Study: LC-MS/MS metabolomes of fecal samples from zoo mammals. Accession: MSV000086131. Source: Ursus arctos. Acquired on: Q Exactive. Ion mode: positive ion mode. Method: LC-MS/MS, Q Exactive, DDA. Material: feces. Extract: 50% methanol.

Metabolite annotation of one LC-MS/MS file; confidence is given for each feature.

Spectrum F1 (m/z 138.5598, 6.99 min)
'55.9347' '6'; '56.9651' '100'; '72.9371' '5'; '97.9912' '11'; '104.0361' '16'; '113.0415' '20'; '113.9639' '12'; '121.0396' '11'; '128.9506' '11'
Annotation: Unknown.

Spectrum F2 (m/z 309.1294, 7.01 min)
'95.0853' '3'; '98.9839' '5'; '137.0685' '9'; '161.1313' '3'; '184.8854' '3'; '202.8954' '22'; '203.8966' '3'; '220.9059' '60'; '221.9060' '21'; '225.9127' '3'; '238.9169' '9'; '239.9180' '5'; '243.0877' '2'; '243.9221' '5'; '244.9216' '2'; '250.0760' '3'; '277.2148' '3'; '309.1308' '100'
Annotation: Unassigned.

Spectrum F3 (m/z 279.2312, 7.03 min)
'57.0703' '54' "C4H9+"; '67.0544' '62' "C5H7+"; '71.0856' '37' "C5H11+"; '80.9480' '13'; '81.0699' '100' "C6H9+"; '95.0855' '96' "C7H11+"; '109.1015' '53' "C8H13+"; '113.0964' '11' "C7H13O+"; '121.1013' '27' "C9H13+"; '123.1169' '48' "C9H15+"; '133.1009' '12' "C10H13+"; '135.1164' '25' "C10H15+"; '141.1273' '26' "C9H17O+"; '149.0234' '47'; '192.9117' '53'; '210.9216' '42'; '261.2215' '13' "C18H29O+ (H2O lost)"; '279.2322' '38' "C18H31O2+ (precursor)"
Annotation: Composition C18H31O2+; not identified further.

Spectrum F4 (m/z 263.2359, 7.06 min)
'57.0702' '21' "C4H9+"; '67.0543' '38' "C5H7+"; '81.0699' '69' "C6H9+"; '83.0854' '19' "C6H11+"; '95.0855' '75' "C7H11+"; '109.1012' '55' "C8H13+"; '119.0855' '19' "C9H11+"; '121.1012' '27' "C9H13+"; '123.1168' '33' "C9H15+"; '133.1012' '30' "C10H13+"; '135.1169' '22' "C10H15+"; '147.1170' '21' "C11H15+"; '149.1325' '26' "C11H17+"; '161.1325' '21' "C12H17+"; '163.1480' '18' "C12H19+"; '179.0158' '54'; '245.2262' '77' "C18H29+ (H2O lost)"; '263.2369' '100' "C18H31O+ (precursor)"
Annotation: Composition C18H31O+; not identified further. Class: Fatty Acyls. Possibly formed in the source.

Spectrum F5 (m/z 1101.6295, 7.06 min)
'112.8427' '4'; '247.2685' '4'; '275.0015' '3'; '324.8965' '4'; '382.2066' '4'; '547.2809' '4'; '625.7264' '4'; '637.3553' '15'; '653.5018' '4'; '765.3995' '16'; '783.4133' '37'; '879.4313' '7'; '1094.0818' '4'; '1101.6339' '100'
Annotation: No annotation.

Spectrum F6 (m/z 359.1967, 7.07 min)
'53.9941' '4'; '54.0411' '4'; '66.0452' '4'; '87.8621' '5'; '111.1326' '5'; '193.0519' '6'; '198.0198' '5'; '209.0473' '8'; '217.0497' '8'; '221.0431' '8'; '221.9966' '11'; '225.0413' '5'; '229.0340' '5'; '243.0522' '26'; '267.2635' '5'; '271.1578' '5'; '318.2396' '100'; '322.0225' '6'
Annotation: Not annotated.

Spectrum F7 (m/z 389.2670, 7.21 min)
'69.0700' '7' "C5H9+"; '81.0699' '7' "C6H9+"; '83.0856' '4' "C6H11+"; '95.0856' '7' "C7H11+"; '107.0855' '5' "C8H11+"; '109.1013' '7' "C8H13+"; '149.0962' '13' "C10H13O+"; '163.1118' '7' "C11H15O+"; '165.0910' '100' "C10H13O2+"; '177.0910' '10' "C11H13O2+"; '191.1063' '10' "C12H15O2+"; '199.1115' '7' "C14H15O+"; '203.1064' '12' "C13H15O2+"; '205.1223' '20' "C13H17O2+"; '217.1221' '6' "C14H17O2+"; '231.1378' '8' "C15H19O2+"; '343.2619' '6'; '371.2567' '8' "C24H35O3+ (H2O lost)"
Annotation: Composition C24H37O4+; not identified further. Class: Prenol lipids.

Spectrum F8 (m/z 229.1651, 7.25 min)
'62.9987' '4'; '115.0529' '6'; '115.0866' '100' "C5H11N2O+"; '116.9516' '8'; '146.9720' '6'; '163.9647' '30'; '164.9651' '6'; '164.9847' '40'; '165.9630' '8'; '187.0177' '6'; '188.0005' '11'
Annotation: Composition C10H21N4O2+; not identified further.

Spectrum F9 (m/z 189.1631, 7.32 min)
'55.0546' '1'; '69.0700' '2' "C5H9+"; '81.0699' '16' "C6H9+"; '83.0855' '1' "C6H11+"; '91.0540' '1' "C7H7+ (C7H14 lost)"; '93.0699' '5' "C7H9+ (C7H12 lost)"; '95.0855' '21' "C7H11+ (C7H10 lost)"; '105.0699' '13' "C8H9+ (C6H12 lost)"; '107.0856' '9' "C8H11+ (C6H10 lost)"; '109.1012' '7' "C8H13+ (C6H8 lost)"; '119.0855' '20' "C9H11+ (C5H10 lost)"; '121.1012' '3' "C9H13+ (C5H8 lost)"; '133.1012' '27' "C10H13+ (C4H8 lost)"; '147.1168' '20' "C11H15+ (C3H6 lost)"; '161.1324' '13' "C12H17+ (C2H4 lost)"; '189.1637' '100' "C14H21+ (precursor)"
Annotation: Composition C14H21+; not identified further.

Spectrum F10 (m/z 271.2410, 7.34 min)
'81.0700' '13' "C6H9+"; '95.0854' '13' "C7H11+"; '107.0856' '11' "C8H11+"; '109.1011' '17' "C8H13+"; '119.0855' '7' "C9H11+"; '121.1011' '12' "C9H13+"; '123.1171' '8' "C9H15+"; '135.1169' '8' "C10H15+"; '147.1170' '12' "C11H15+"; '149.1324' '14' "C11H17+"; '159.1169' '6' "C12H15+"; '161.1325' '19' "C12H17+"; '163.1483' '13' "C12H19+"; '175.1482' '17' "C13H19+ (C7H12 lost)"; '189.1639' '6' "C14H21+ (C6H10 lost)"; '201.1639' '10' "C15H21+ (C5H10 lost)"; '215.1793' '17' "C16H23+ (C4H8 lost)"; '271.2417' '100' "C20H31+ (precursor)"
Annotation: Composition C20H31+; not identified further.

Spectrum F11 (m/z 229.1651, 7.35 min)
'115.0865' '100' "C5H11N2O+"; '117.9597' '6'; '118.9489' '6'; '118.9668' '6'; '119.9756' '11'; '145.1016' '6'; '145.9549' '10'; '159.1170' '8'; '163.9649' '21'; '164.9845' '38'; '165.9627' '7'; '170.9112' '5'; '173.1326' '13'; '188.0001' '8'
Annotation: Composition C10H21N4O2+; not identified further.

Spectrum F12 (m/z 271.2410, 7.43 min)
'81.0699' '14' "C6H9+"; '95.0854' '17' "C7H11+"; '105.0700' '8' "C8H9+"; '107.0854' '11' "C8H11+"; '109.1012' '17' "C8H13+"; '119.0855' '8' "C9H11+"; '121.1011' '13' "C9H13+"; '123.1168' '11' "C9H15+"; '135.1169' '10' "C10H15+"; '147.1169' '14' "C11H15+"; '149.1324' '19' "C11H17+"; '161.1323' '21' "C12H17+"; '163.1479' '16' "C12H19+"; '175.1481' '15' "C13H19+ (C7H12 lost)"; '189.1637' '8' "C14H21+ (C6H10 lost)"; '201.1638' '12' "C15H21+ (C5H10 lost)"; '215.1793' '19' "C16H23+ (C4H8 lost)"; '271.2417' '100' "C20H31+ (precursor)"
Annotation: Composition C20H31+; not identified further.

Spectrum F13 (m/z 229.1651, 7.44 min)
'115.0866' '100' "C5H11N2O+"; '116.9514' '13'; '118.9494' '8'; '119.9751' '10'; '121.9729' '6'; '141.9842' '5'; '145.9537' '5'; '146.9549' '6'; '163.9654' '11'; '164.9845' '38'; '165.9625' '6'; '183.0140' '6'
Annotation: Composition C10H21N4O2+; not identified further.

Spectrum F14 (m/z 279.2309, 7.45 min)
'67.0544' '48' "C5H7+"; '69.0700' '23' "C5H9+"; '81.0699' '98' "C6H9+"; '93.0699' '20' "C7H9+"; '95.0855' '100' "C7H11+"; '107.0854' '20' "C8H11+"; '109.1012' '65' "C8H13+"; '121.1011' '41' "C9H13+"; '123.1168' '43' "C9H15+"; '133.1011' '17' "C10H13+"; '135.1167' '28' "C10H15+"; '137.1322' '16' "C10H17+"; '149.0235' '21'; '149.1325' '17' "C11H17+"; '161.1324' '16' "C12H17+"; '243.2107' '19' "C18H27+ (2 H2O lost)"; '261.2211' '76' "C18H29O+ (H2O lost)"; '279.2316' '68' "C18H31O2+ (precursor)"
Annotation: Composition C18H31O2+; not identified further. Class: Fatty Acyls.

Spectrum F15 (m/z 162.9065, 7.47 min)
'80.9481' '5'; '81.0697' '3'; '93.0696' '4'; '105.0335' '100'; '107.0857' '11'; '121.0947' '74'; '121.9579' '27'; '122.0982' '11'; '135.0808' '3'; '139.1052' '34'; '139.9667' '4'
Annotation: Not annotated.

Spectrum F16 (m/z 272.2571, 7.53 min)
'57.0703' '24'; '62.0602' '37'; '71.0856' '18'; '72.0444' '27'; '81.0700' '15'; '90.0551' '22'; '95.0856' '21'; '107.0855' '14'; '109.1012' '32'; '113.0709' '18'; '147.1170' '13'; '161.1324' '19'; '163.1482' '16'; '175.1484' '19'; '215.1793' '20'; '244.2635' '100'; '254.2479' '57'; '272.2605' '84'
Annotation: No annotation.

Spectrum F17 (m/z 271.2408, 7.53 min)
'81.0698' '12' "C6H9+"; '95.0856' '23' "C7H11+"; '107.0856' '11' "C8H11+"; '109.1011' '27' "C8H13+"; '121.1012' '15' "C9H13+"; '123.1170' '13' "C9H15+"; '135.1167' '9' "C10H15+"; '147.1167' '11' "C11H15+"; '149.1322' '15' "C11H17+"; '159.1166' '10' "C12H15+"; '161.1328' '20' "C12H17+"; '163.1480' '18' "C12H19+"; '175.1490' '17' "C13H19+ (C7H12 lost)"; '177.1640' '9' "C13H21+ (C7H10 lost)"; '189.1640' '7' "C14H21+ (C6H10 lost)"; '201.1642' '17' "C15H21+ (C5H10 lost)"; '215.1789' '16' "C16H23+ (C4H8 lost)"; '271.2415' '100' "C20H31+ (precursor)"
Annotation: Composition C20H31+; not identified further.

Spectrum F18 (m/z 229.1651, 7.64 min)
'115.0867' '100' "C5H11N2O+"; '116.9517' '14'; '119.9753' '12'; '163.9659' '11'; '164.9661' '7'; '164.9847' '24'; '165.9628' '6'; '187.9998' '8'
Annotation: Composition C10H21N4O2+; not identified further.

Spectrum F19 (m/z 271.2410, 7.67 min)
'81.0700' '16' "C6H9+"; '95.0856' '25' "C7H11+"; '107.0856' '8' "C8H11+"; '109.1010' '16' "C8H13+"; '121.1013' '16' "C9H13+"; '123.1163' '7' "C9H15+"; '135.0028' '22'; '135.1166' '9' "C10H15+"; '147.1172' '8' "C11H15+"; '149.1328' '15' "C11H17+"; '161.1323' '19' "C12H17+"; '163.1482' '17' "C12H19+"; '175.1479' '16' "C13H19+ (C7H12 lost)"; '201.1639' '20' "C15H21+ (C5H10 lost)"; '215.1793' '19' "C16H23+ (C4H8 lost)"; '229.2362' '7'; '230.2471' '15'; '271.2416' '100' "C20H31+ (precursor)"
Annotation: Composition C20H31+; not identified further.

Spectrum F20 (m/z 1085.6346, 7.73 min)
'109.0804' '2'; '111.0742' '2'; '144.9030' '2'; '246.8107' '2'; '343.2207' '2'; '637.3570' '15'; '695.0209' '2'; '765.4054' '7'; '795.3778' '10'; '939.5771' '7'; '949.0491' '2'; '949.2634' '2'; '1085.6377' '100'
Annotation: Not annotated.

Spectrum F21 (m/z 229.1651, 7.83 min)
'115.0866' '100' "C5H11N2O+"; '116.9517' '8'; '119.9753' '11'; '133.8886' '7'; '145.9548' '9'; '163.9653' '11'; '164.9842' '29'; '165.9628' '12'; '199.2112' '6'
Annotation: Composition C10H21N4O2+; not identified further.

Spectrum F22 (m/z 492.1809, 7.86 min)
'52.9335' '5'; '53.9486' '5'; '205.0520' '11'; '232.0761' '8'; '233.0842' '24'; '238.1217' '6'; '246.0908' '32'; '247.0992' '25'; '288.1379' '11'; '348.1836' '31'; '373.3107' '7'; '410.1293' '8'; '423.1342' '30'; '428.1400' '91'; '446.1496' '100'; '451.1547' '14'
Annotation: No confident match or formula.

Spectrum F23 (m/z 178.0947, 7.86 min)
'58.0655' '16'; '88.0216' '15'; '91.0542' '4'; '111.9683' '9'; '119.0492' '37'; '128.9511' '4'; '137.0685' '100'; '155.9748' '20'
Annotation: Not annotated.

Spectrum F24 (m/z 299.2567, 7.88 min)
'55.0546' '14' "C4H7+"; '57.0702' '60' "C4H9+"; '67.0543' '26' "C5H7+"; '69.0700' '42' "C5H9+"; '71.0856' '61' "C5H11+"; '81.0699' '65' "C6H9+"; '83.0855' '57' "C6H11+"; '95.0855' '45' "C7H11+"; '97.1012' '51' "C7H13+"; '107.0855' '27' "C8H11+"; '109.1012' '37' "C8H13+"; '111.1169' '24' "C8H15+"; '123.1167' '52' "C9H15+"; '133.1011' '22' "C10H13+"; '141.1273' '100' "C9H17O+"; '147.1167' '14' "C11H15+"; '161.1325' '14' "C12H17+"; '245.2258' '17' "C18H29+ (3 H2O lost)"
Annotation: Composition C18H35O3+; not identified further. Class: Fatty Acyls.

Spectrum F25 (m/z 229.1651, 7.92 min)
'70.0932' '5'; '99.0201' '6'; '115.0865' '100' "C5H11N2O+"; '116.9517' '7'; '119.9751' '9'; '163.9649' '15'; '164.9848' '32'; '165.9613' '7'; '178.9919' '7'; '188.0003' '9'
Annotation: Composition C10H21N4O2+; not identified further.

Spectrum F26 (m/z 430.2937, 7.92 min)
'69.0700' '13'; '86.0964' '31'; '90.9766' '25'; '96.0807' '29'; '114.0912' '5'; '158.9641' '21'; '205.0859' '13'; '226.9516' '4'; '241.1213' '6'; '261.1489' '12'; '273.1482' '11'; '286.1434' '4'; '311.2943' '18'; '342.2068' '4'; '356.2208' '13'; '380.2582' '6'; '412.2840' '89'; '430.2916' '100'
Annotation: Unknown.

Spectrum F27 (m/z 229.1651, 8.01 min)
'115.0866' '100' "C5H11N2O+"; '116.9518' '11'; '119.9753' '8'; '163.9654' '10'; '164.9656' '8'; '164.9845' '21'
Annotation: Composition C10H21N4O2+; not identified further.

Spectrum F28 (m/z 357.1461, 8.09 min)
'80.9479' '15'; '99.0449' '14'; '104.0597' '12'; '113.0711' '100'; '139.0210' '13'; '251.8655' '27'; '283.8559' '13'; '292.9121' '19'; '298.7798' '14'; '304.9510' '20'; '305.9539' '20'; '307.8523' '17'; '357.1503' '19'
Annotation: No confident match or formula.

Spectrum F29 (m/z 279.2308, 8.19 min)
'67.0544' '65' "C5H7+"; '69.0699' '5' "C5H9+"; '81.0699' '85' "C6H9+"; '90.9768' '3'; '95.0855' '93' "C7H11+"; '97.1013' '3'; '107.0855' '4' "C8H11+"; '109.1012' '100' "C8H13+"; '121.1010' '5' "C9H13+"; '123.1168' '45' "C9H15+"; '131.0856' '3'; '133.1008' '3'; '135.1169' '9' "C10H15+"; '137.1325' '9' "C10H17+"; '147.1167' '4'; '149.0234' '19'; '173.1325' '4'; '279.2316' '19' "C18H31O2+ (precursor)"
Annotation: Composition C18H31O2+; not identified further. Class: Fatty Acyls.
